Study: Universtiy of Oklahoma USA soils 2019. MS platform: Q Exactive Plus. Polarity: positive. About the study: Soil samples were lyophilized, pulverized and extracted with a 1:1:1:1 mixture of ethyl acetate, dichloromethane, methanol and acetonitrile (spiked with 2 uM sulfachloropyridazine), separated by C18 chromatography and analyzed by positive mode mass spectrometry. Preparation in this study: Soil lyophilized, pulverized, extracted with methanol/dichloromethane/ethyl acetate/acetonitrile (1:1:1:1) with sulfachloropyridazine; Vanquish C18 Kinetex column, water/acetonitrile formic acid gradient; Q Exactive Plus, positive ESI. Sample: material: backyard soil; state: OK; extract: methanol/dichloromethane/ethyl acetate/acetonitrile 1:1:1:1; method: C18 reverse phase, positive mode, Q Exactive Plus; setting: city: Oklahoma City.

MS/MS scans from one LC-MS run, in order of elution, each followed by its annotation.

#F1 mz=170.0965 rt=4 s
vs (over 50%): 170.096 [C12H12N+ precursor]
s (15 to 50%): 92.050 [C6H6N+ loss of C6H6],93.058 [C6H7N+•]
w (up to 4%): 81.071 [C6H9+ loss of C6H3N],153.069
Composition C12H12N+; not identified further. Class: Benzene and substituted derivatives. Estimated probability 1.00.

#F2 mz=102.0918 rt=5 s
vs (over 50%): 102.092 [C5H12NO+ precursor]
s (15 to 50%): 56.058,57.071 [C4H9+ loss of CH3NO],60.045 [C2H6NO+ loss of C3H6],74.061 [C3H8NO+ loss of C2H4]
m (4 to 15%): 56.050 [C3H6N+ loss of C2H6O],84.053,85.029
Composition C5H12NO+; not identified further. Estimated probability 1.00.

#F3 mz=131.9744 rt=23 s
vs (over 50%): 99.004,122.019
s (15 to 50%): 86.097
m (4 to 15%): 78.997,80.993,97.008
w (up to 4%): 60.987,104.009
Unassigned.

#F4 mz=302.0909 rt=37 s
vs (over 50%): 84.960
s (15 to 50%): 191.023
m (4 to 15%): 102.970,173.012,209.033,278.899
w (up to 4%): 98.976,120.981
No confident match or formula.

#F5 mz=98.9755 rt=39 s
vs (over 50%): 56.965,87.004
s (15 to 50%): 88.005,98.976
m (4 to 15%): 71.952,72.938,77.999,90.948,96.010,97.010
No annotation.

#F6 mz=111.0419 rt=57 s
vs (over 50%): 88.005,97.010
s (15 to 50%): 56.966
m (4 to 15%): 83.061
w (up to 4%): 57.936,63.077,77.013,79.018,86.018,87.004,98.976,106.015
Unassigned.

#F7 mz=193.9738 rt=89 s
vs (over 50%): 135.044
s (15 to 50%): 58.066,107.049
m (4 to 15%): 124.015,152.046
No annotation.

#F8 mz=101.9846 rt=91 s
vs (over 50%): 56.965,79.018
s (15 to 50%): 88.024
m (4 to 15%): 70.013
Unassigned.
